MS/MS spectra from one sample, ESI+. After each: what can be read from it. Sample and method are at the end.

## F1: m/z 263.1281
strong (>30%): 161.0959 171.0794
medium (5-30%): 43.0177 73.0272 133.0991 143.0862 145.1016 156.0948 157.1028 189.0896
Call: Likely formula C15H18O4 ([M+H]+, ion C15H19O4+). Confidence 0.92. Retention time: 0.8 min.
Chance of each structure for C15H18O4 [M+H]+: 8% Austricine, CC1=CC(=O)C2=C(C)CC(O)C3C(C)C(=O)OC3C12; 7% CC1=C2C3OC(=O)C(C)C3C3OC3C2(C)CCC1=O; 5% CC1=C2C(=O)C=C(CO)C2C2OC(=O)C(C)C2CC1; 4% 1beta,10beta-Epoxydesacetoxymatricarin, CC1=CC(=O)C23OC2(C)CCC2C(C)C(=O)OC2C13; 76% none of these
Fragment ions: m/z 189.0896 C12H13O2+ (loss of C3H6O2); m/z 171.0794 C12H11O+ (loss of C3H8O3); m/z 161.0959 C11H13O+ (loss of C4H6O3); m/z 145.1016 C11H13+ (loss of C4H6O4); m/z 143.0862 C11H11+ (loss of C4H8O4); m/z 73.0272 C3H5O2+ (loss of C12H14O2); m/z 43.0177 C2H3O+

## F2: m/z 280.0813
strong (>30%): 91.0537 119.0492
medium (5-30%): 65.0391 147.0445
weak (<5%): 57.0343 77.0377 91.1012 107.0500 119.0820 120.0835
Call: Composition C13H14NO6+; not identified further. Class: Carboxylic acids and derivatives. Confidence 0.99. Retention time: 0.9 min.
Fragment ions: m/z 147.0445 C9H7O2+ (loss of C4H7NO4); m/z 119.0492 C8H7O+ (loss of C5H7NO5); m/z 91.0537 C7H7+ (loss of C6H7NO6); m/z 65.0391 C5H5+

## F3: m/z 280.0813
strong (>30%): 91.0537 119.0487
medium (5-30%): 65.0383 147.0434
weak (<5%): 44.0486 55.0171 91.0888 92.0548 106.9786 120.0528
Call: Composition C13H14NO6+; not identified further. Class: Carboxylic acids and derivatives. Confidence 0.99. Retention time: 0.8 min.
Fragment ions: m/z 147.0434 C9H7O2+ (loss of C4H7NO4); m/z 119.0487 C8H7O+ (loss of C5H7NO5); m/z 91.0537 C7H7+ (loss of C6H7NO6); m/z 65.0383 C5H5+

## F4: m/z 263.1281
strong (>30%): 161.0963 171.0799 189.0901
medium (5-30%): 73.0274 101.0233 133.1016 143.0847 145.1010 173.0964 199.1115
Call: Composition C15H19O4+; not identified further. Confidence 1.00. Retention time: 0.9 min.
Fragment ions: m/z 199.1115 C14H15O+ (loss of CH2O2 + H2O); m/z 189.0901 C12H13O2+ (loss of C3H6O2); m/z 173.0964 C12H13O+ (loss of C3H6O3); m/z 171.0799 C12H11O+ (loss of C3H8O3); m/z 161.0963 C11H13O+ (loss of C4H6O3); m/z 145.1010 C11H13+ (loss of C4H6O4); m/z 143.0847 C11H11+ (loss of C4H8O4); m/z 133.1016 C10H13+ (loss of C5H6O4); m/z 101.0233 C4H5O3+ (loss of C11H14O); m/z 73.0274 C3H5O2+ (loss of C12H14O2)

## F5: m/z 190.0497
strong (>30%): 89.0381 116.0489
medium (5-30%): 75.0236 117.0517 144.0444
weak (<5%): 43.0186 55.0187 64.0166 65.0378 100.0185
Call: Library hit: Kynurenic acid; C10H7NO3; [M+H]+; O=c1cc(C(=O)O)[nH]c2ccccc12. (Organoheterocyclic compounds / Quinolines and derivatives). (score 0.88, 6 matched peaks). Retention time: 0.8 min.
Fragment ions: m/z 144.0444 C9H6NO+ (loss of CH2O2); m/z 116.0489 C8H6N+ (loss of C2H2O3); m/z 89.0381 C7H5+ (loss of C3H3NO3); m/z 65.0378 C5H5+ (loss of C5H3NO3)

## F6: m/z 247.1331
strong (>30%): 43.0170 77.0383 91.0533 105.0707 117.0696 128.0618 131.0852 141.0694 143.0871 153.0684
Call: Likely formula C15H18O3 ([M+H]+, ion C15H19O3+). Confidence 0.91. Retention time: 1.0 min.
Fragment ions: m/z 153.0684 C12H9+ (loss of C3H10O3); m/z 141.0694 C11H9+ (loss of C4H10O3); m/z 131.0852 C10H11+ (loss of C5H8O3); m/z 128.0618 C10H8+•; m/z 117.0696 C9H9+ (loss of C6H10O3); m/z 105.0707 C8H9+ (loss of C7H10O3); m/z 91.0533 C7H7+ (loss of C8H12O3); m/z 77.0383 C6H5+ (loss of C9H14O3); m/z 43.0170 C2H3O+

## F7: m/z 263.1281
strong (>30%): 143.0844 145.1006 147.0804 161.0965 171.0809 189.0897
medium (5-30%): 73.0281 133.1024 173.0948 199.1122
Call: Composition C15H19O4+; not identified further. Confidence 1.00. Retention time: 0.9 min.
Fragment ions: m/z 199.1122 C14H15O+ (loss of CH2O2 + H2O); m/z 189.0897 C12H13O2+ (loss of C3H6O2); m/z 173.0948 C12H13O+ (loss of C3H6O3); m/z 171.0809 C12H11O+ (loss of C3H8O3); m/z 161.0965 C11H13O+ (loss of C4H6O3); m/z 147.0804 C10H11O+ (loss of C5H8O3); m/z 145.1006 C11H13+ (loss of C4H6O4); m/z 143.0844 C11H11+ (loss of C4H8O4); m/z 73.0281 C3H5O2+ (loss of C12H14O2)

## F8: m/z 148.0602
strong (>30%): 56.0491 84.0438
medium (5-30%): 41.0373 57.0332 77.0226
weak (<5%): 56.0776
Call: Composition C5H10NO4+; not identified further. Class: Carboxylic acids and derivatives. Confidence 1.00. Retention time: 0.7 min.
Fragment ions: m/z 84.0438 C4H6NO+ (loss of CH2O2 + H2O); m/z 77.0226 C2H5O3+ (loss of C3H5NO); m/z 57.0332 C3H5O+ (loss of C2H5NO3); m/z 56.0491 C3H6N+ (loss of C2H4O4); m/z 41.0373 C3H5+ (loss of C2H5NO4)

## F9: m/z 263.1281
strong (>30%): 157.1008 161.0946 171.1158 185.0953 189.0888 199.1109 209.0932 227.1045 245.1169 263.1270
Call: Composition C15H19O4+; not identified further. Confidence 1.00. Retention time: 0.8 min.
Fragment ions: m/z 263.1270 precursor; m/z 245.1169 C15H17O3+ (loss of H2O); m/z 227.1045 C15H15O2+ (loss of 2 H2O); m/z 199.1109 C14H15O+ (loss of CH2O2 + H2O); m/z 185.0953 C13H13O+ (loss of C2H6O3); m/z 171.1158 C13H15+ (loss of C2H4O4); m/z 161.0946 C11H13O+ (loss of C4H6O3); m/z 157.1008 C12H13+ (loss of C3H6O4)

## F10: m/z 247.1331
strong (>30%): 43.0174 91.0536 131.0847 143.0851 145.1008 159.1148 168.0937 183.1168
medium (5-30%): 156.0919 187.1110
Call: Composition C15H19O3+; not identified further. Confidence 1.00. Retention time: 1.0 min.
Fragment ions: m/z 187.1110 C13H15O+ (loss of C2H4O2); m/z 183.1168 C14H15+ (loss of CH2O2 + H2O); m/z 168.0937 C13H12+•; m/z 156.0919 C12H12+•; m/z 145.1008 C11H13+ (loss of C4H6O3); m/z 143.0851 C11H11+ (loss of C4H8O3); m/z 131.0847 C10H11+ (loss of C5H8O3); m/z 91.0536 C7H7+ (loss of C8H12O3); m/z 43.0174 C2H3O+

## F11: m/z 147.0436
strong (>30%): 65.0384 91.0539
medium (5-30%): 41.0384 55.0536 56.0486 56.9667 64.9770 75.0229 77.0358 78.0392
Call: Composition C9H7O2+; not identified further. Confidence 0.97. Retention time: 0.8 min.
Fragment ions: m/z 91.0539 C7H7+ (loss of C2O2); m/z 65.0384 C5H5+ (loss of C4H2O2)

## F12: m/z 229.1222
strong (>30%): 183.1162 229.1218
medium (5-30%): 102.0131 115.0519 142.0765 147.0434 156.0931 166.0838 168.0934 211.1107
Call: Composition C15H17O2+; not identified further. Confidence 1.00. Retention time: 1.0 min.
Chance of each structure: 11% C=C1C(=O)OC2Cc3c(C)ccc(C)c3CC12 as [M+H]+; 9% C=C1C(=O)OC2c3c(C)ccc(C)c3CCC12 as [M+H]+; 3% C=C1C(=O)OC2CC(C)(O)C3=CCC(C)(O)C3CC12 as [M+H-2H2O]+; 77% none of these
Fragment ions: m/z 229.1218 precursor; m/z 211.1107 C15H15O+ (loss of H2O); m/z 183.1162 C14H15+ (loss of CH2O2); m/z 168.0934 C13H12+•; m/z 156.0931 C12H12+•; m/z 147.0434 C9H7O2+ (loss of C6H10); m/z 142.0765 C11H10+•

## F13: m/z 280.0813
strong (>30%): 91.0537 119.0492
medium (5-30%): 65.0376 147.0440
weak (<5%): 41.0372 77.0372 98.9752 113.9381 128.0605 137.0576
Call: Composition C13H14NO6+; not identified further. Class: Carboxylic acids and derivatives. Confidence 0.99. Retention time: 0.8 min.
Fragment ions: m/z 147.0440 C9H7O2+ (loss of C4H7NO4); m/z 119.0492 C8H7O+ (loss of C5H7NO5); m/z 91.0537 C7H7+ (loss of C6H7NO6); m/z 65.0376 C5H5+

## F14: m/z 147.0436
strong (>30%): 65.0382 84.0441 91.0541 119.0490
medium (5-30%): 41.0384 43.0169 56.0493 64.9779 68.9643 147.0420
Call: Composition C9H7O2+; not identified further. Confidence 1.00. Retention time: 0.8 min.
Fragment ions: m/z 147.0420 precursor; m/z 119.0490 C8H7O+ (loss of CO); m/z 91.0541 C7H7+ (loss of C2O2); m/z 65.0382 C5H5+ (loss of C4H2O2); m/z 43.0169 C2H3O+ (loss of C7H4O)

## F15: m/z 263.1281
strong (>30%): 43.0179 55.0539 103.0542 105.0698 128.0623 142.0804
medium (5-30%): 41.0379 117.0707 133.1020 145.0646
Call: Likely formula C15H18O4 ([M+H]+, ion C15H19O4+). Confidence 0.90. Retention time: 0.9 min.
Fragment ions: m/z 145.0646 C10H9O+ (loss of C5H10O3); m/z 133.1020 C10H13+ (loss of C5H6O4); m/z 128.0623 C10H8+•; m/z 117.0707 C9H9+ (loss of C6H10O4); m/z 105.0698 C8H9+ (loss of C7H10O4); m/z 103.0542 C8H7+ (loss of C7H12O4); m/z 55.0539 C4H7+; m/z 43.0179 C2H3O+; m/z 41.0379 C3H5+

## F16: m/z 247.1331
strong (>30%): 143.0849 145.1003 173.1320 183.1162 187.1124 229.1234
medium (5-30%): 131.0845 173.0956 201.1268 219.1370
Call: Composition C15H19O3+; not identified further. Confidence 1.00. Retention time: 1.0 min.
Fragment ions: m/z 229.1234 C15H17O2+ (loss of H2O); m/z 219.1370 C14H19O2+ (loss of CO); m/z 201.1268 C14H17O+ (loss of CH2O2); m/z 187.1124 C13H15O+ (loss of C2H4O2); m/z 183.1162 C14H15+ (loss of CH2O2 + H2O); m/z 173.1320 C13H17+ (loss of C2H2O3); m/z 173.0956 C12H13O+ (loss of C3H6O2); m/z 145.1003 C11H13+ (loss of C4H6O3); m/z 143.0849 C11H11+ (loss of C4H8O3); m/z 131.0845 C10H11+ (loss of C5H8O3)

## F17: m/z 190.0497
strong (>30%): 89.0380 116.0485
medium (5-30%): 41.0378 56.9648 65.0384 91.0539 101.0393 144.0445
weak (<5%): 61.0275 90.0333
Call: Kynurenic acid, C10H7NO3, [M+H]+, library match (level 2). SMILES O=C(O)c1cc(=O)c2ccccc2[nH]1. Compound class: Organoheterocyclic compounds > Quinolines and derivatives. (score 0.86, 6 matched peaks). Retention time: 0.9 min.
Fragment ions: m/z 144.0445 C9H6NO+ (loss of CH2O2); m/z 116.0485 C8H6N+ (loss of C2H2O3); m/z 101.0393 C8H5+ (loss of C2H3NO3); m/z 90.0333 C6H4N+ (loss of C4H4O3); m/z 89.0380 C7H5+ (loss of C3H3NO3); m/z 65.0384 C5H5+ (loss of C5H3NO3)

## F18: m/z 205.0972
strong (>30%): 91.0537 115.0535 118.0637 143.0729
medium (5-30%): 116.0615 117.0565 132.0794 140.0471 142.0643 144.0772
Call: Likely formula C11H12N2O2 ([M+H]+, ion C11H13N2O2+). Confidence 0.94. Retention time: 0.7 min.
Chance of each structure for C11H12N2O2 [M+H]+: 30% Tryptophan, NC(Cc1c[nH]c2ccccc12)C(=O)O; 70% none of these
Fragment ions: m/z 143.0729 C10H9N+•; m/z 142.0643 C10H8N+ (loss of CH5NO2); m/z 132.0794 C9H10N+ (loss of C2H3NO2); m/z 118.0637 C8H8N+ (loss of C3H5NO2); m/z 117.0565 C8H7N+•; m/z 116.0615 C9H8+•; m/z 115.0535 C9H7+ (loss of C2H6N2O2); m/z 91.0537 C7H7+ (loss of C4H6N2O2)

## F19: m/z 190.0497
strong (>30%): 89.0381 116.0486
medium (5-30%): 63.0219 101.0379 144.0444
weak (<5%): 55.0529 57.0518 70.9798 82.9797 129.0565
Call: Level 2: Kynurenic acid | C10H7NO3 | [M+H]+ | O=C(O)c1cc(=O)c2ccccc2[nH]1 No standard was run, so an isomer is possible. Class: Quinolines and derivatives. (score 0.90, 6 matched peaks). Retention time: 0.7 min.
Fragment ions: m/z 144.0444 C9H6NO+ (loss of CH2O2); m/z 116.0486 C8H6N+ (loss of C2H2O3); m/z 101.0379 C8H5+ (loss of C2H3NO3); m/z 89.0381 C7H5+ (loss of C3H3NO3); m/z 63.0219 C5H3+ (loss of C5H5NO3)

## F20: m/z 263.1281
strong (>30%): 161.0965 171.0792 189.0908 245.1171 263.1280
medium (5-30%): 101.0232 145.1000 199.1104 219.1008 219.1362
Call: Composition C15H19O4+; not identified further. Confidence 1.00. Retention time: 0.9 min.
Fragment ions: m/z 263.1280 precursor; m/z 245.1171 C15H17O3+ (loss of H2O); m/z 219.1362 C14H19O2+ (loss of CO2); m/z 219.1008 C13H15O3+ (loss of C2H4O); m/z 199.1104 C14H15O+ (loss of CH2O2 + H2O); m/z 189.0908 C12H13O2+ (loss of C3H6O2); m/z 171.0792 C12H11O+ (loss of C3H8O3); m/z 161.0965 C11H13O+ (loss of C4H6O3); m/z 145.1000 C11H13+ (loss of C4H6O4); m/z 101.0232 C4H5O3+ (loss of C11H14O)

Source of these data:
Organism or sample type: Thapsia garganica
Preparation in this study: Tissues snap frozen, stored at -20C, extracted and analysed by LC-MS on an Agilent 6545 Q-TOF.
Study: Thapsia Chemical Defense
Accession: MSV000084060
